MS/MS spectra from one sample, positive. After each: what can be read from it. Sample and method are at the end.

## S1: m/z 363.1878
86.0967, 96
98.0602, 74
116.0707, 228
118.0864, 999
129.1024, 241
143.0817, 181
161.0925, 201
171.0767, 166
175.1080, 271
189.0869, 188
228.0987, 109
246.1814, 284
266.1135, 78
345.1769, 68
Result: C14H27N4O7+; most likely C14H26N4O7 as [M+H]+. No structure assigned. Estimated probability 0.97. Retention 35 s.
Peak formulas, by exact mass: 86.0967 C5H12N+ | 98.0602 C5H8NO+ | 116.0707 C5H10NO2+ | 118.0864 C5H12NO2+ | 129.1024 C6H13N2O+ | 143.0817 C6H11N2O2+ | 161.0925 C6H13N2O3+ | 171.0767 C7H11N2O3+ | 175.1080 C7H15N2O3+ | 189.0869 C7H13N2O4+ | 228.0987 C9H14N3O4+ | 246.1814 C11H24N3O3+ | 266.1135 C12H16N3O4+ | 345.1769 C14H25N4O6+
Possible structures for C14H26N4O7 [M+H]+ (probability): CC(C)C(NC(=O)CNC(=O)C(NC(=O)C(N)CO)C(C)O)C(=O)O (in silico) (0.10) | CC(C)C(NC(=O)CNC(=O)C(CO)NC(=O)C(N)C(C)O)C(=O)O (in silico) (0.07) | something else (0.83)

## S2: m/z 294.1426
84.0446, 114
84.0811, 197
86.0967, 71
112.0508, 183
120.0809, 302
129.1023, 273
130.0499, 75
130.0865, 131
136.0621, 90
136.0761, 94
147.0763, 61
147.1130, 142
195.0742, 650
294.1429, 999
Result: C12H21N3NaO4+; most likely C12H21N3O4 as [M+Na]+. No structure assigned. Estimated probability 0.95. Retention 36 s.
Peak formulas, by exact mass: 84.0446 C4H6NO+ | 84.0811 C5H10N+ | 86.0967 C5H12N+ | 112.0508 C4H6N3O+ | 120.0809 C8H10N+ | 129.1023 C6H13N2O+ | 130.0499 C5H8NO3+ | 130.0865 C6H12NO2+ | 136.0761 C8H10NO+ | 147.0763 C5H11N2O3+ | 147.1130 C6H15N2O2+ | 195.0742 C7H12N2NaO3+ | 294.1429 C12H21N3NaO4+ precursor

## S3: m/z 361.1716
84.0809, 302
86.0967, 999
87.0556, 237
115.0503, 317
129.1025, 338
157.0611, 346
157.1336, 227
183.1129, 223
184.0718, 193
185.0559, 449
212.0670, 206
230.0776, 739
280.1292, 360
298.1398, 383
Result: C14H25N4O7+; most likely C14H24N4O7 as [M+H]+. No structure assigned. Estimated probability 0.99. Retention 40 s.
Peak formulas, by exact mass: 84.0809 C5H10N+ | 86.0967 C5H12N+ | 87.0556 C3H7N2O+ | 115.0503 C4H7N2O2+ | 129.1025 C6H13N2O+ | 157.0611 C6H9N2O3+ | 157.1336 C8H17N2O+ | 183.1129 C9H15N2O2+ | 184.0718 C7H10N3O3+ | 185.0559 C7H9N2O4+ | 212.0670 C8H10N3O4+ | 230.0776 C8H12N3O5+ | 280.1292 C13H18N3O4+ | 298.1398 C13H20N3O5+

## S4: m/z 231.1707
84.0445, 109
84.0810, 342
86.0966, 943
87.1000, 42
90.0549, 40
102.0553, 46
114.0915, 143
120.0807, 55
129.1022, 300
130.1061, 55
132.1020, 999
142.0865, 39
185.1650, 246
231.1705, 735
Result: C11H23N2O3+; most likely C11H22N2O3 as [M+H]+. No structure assigned. Class: Carboxylic acids and derivatives. Estimated probability 0.96. Retention 90 s.
Peak formulas, by exact mass: 84.0445 C4H6NO+ | 84.0810 C5H10N+ | 86.0966 C5H12N+ | 90.0549 C3H8NO2+ | 102.0553 C4H8NO2+ | 114.0915 C6H12NO+ | 120.0807 C8H10N+ | 129.1022 C6H13N2O+ | 132.1020 C6H14NO2+ | 185.1650 C10H21N2O+ | 231.1705 C11H23N2O3+ precursor

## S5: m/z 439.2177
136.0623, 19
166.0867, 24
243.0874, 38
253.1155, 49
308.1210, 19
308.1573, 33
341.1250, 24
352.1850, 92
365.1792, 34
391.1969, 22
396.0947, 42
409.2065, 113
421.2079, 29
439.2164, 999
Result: C18H32N4NaO7+; most likely C18H32N4O7 as [M+Na]+. No structure assigned. Another ion of the same compound would help confirm this. Estimated probability 0.92. Retention 103 s.
Peak formulas, by exact mass: 136.0623 C7H8N2O+• | 166.0867 C9H12NO2+ | 243.0874 C11H15O6+ | 308.1210 C12H19N3NaO5+ | 308.1573 C13H23N3NaO4+ | 352.1850 C15H27N3NaO5+ | 365.1792 C15H26N4NaO5+ | 391.1969 C17H28N4NaO5+ | 409.2065 C17H30N4NaO6+ | 421.2079 C18H30N4NaO6+ | 439.2164 C18H32N4NaO7+ precursor

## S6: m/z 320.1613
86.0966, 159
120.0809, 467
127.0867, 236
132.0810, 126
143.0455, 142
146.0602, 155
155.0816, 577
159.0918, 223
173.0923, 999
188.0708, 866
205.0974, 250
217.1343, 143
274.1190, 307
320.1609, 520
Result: Tentative composition C16H22N3O4+. Estimated probability 0.59. Retention 110 s.
Peak formulas, by exact mass: 86.0966 C5H12N+ | 120.0809 C8H10N+ | 127.0867 C6H11N2O+ | 132.0810 C9H10N+ | 143.0455 C5H7N2O3+ | 146.0602 C9H8NO+ | 155.0816 C7H11N2O2+ | 159.0918 C10H11N2+ | 173.0923 C7H13N2O3+ | 188.0708 C11H10NO2+ | 205.0974 C11H13N2O2+ | 217.1343 C13H17N2O+ | 274.1190 C14H16N3O3+ | 320.1609 C16H22N3O4+ precursor
Possible structures for C16H21N3O4 [M+H]+ (probability): Pro-Gly-Phe, O=C(CNC(=O)C1CCCN1)NC(Cc1ccccc1)C(=O)O (0.14) | something else (0.86)

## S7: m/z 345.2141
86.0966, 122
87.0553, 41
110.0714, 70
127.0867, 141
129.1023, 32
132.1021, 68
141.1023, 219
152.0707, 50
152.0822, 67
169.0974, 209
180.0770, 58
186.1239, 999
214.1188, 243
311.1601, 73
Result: C15H29N4O5+; most likely C15H28N4O5 as [M+H]+. No structure assigned. Estimated probability 0.97. Retention 114 s.
Peak formulas, by exact mass: 86.0966 C5H12N+ | 87.0553 C3H7N2O+ | 110.0714 C5H8N3+ | 127.0867 C6H11N2O+ | 132.1021 C6H14NO2+ | 141.1023 C7H13N2O+ | 152.0707 C8H10NO2+ | 152.0822 C7H10N3O+ | 169.0974 C8H13N2O2+ | 180.0770 C8H10N3O2+ | 186.1239 C8H16N3O2+ | 214.1188 C9H16N3O3+

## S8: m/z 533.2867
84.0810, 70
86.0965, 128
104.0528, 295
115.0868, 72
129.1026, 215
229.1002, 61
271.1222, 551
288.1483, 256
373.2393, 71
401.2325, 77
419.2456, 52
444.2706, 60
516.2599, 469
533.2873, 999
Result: C21H41N8O6S+; most likely C21H40N8O6S as [M+H]+. No structure assigned. Class: Polypeptides. Estimated probability 0.97. Retention 117 s.
Peak formulas, by exact mass: 84.0810 C5H10N+ | 86.0965 C5H12N+ | 104.0528 C4H10NS+ | 115.0868 C5H11N2O+ | 129.1026 C6H13N2O+ | 288.1483 C11H22N5O2S+ | 373.2393 C16H33N6O2S+ | 401.2325 C17H33N6O3S+ | 444.2706 C19H36N6O6+• | 516.2599 C21H38N7O6S+ | 533.2873 C21H41N8O6S+ precursor

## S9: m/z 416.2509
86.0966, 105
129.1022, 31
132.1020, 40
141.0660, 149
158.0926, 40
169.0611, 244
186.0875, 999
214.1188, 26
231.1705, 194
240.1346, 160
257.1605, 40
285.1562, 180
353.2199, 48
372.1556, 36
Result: C18H34N5O6+; most likely C18H33N5O6 as [M+H]+. No structure assigned. Estimated probability 1.00. Retention 119 s.
Peak formulas, by exact mass: 86.0966 C5H12N+ | 141.0660 C6H9N2O2+ | 169.0611 C7H9N2O3+ | 186.0875 C7H12N3O3+ | 231.1705 C11H23N2O3+ | 240.1346 C11H18N3O3+ | 285.1562 C12H21N4O4+ | 353.2199 C17H29N4O4+

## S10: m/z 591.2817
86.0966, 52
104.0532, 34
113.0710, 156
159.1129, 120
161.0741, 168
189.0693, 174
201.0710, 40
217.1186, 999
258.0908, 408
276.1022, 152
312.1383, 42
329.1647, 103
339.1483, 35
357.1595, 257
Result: C24H43N6O9S+; most likely C24H42N6O9S as [M+H]+. No structure assigned. Class: Carboxylic acids and derivatives. Estimated probability 0.99. Retention 124 s.
Peak formulas, by exact mass: 86.0966 C5H12N+ | 113.0710 C5H9N2O+ | 159.1129 C7H15N2O2+ | 161.0741 C6H13N2OS+ | 217.1186 C9H17N2O4+ | 329.1647 C14H25N4O3S+
Possible structures for C24H42N6O9S [M+H]+ (probability): CSCCC(NC(=O)CN)C(=O)NC(CO)C(=O)NC(C(=O)N1CCCC1C(=O)NC(C(=O)O)C(C)O)C(C)C (in silico) (0.17) | something else (0.83)

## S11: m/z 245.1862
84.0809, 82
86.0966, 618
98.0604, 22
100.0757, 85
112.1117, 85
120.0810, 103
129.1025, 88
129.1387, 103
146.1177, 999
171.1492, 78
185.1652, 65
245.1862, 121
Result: C12H25N2O3+; most likely C12H24N2O3 as [M+H]+. No structure assigned. Class: Carboxylic acids and derivatives. Estimated probability 0.92. Retention 144 s.
Peak formulas, by exact mass: 84.0809 C5H10N+ | 86.0966 C5H12N+ | 100.0757 C5H10NO+ | 112.1117 C7H14N+ | 120.0810 C8H10N+ | 129.1025 C6H13N2O+ | 129.1387 C7H17N2+ | 146.1177 C7H16NO2+ | 171.1492 C9H19N2O+ | 185.1652 C10H21N2O+ | 245.1862 C12H25N2O3+ precursor

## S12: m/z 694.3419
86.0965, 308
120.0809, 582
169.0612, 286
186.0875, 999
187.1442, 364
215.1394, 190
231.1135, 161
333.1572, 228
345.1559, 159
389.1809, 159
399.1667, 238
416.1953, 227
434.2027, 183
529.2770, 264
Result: C31H48N7O11+; most likely C31H47N7O11 as [M+H]+. No structure assigned. Estimated probability 0.98. Retention 148 s.
Peak formulas, by exact mass: 86.0965 C5H12N+ | 120.0809 C8H10N+ | 169.0612 C7H9N2O3+ | 186.0875 C7H12N3O3+ | 187.1442 C9H19N2O2+ | 215.1394 C10H19N2O3+ | 231.1135 C13H15N2O2+ | 416.1953 C22H28N2O6+•

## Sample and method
Species: Bacillus subtilis
Acquired on: Q Exactive
Title: Bacillus-Fungus interaction IV
Tags: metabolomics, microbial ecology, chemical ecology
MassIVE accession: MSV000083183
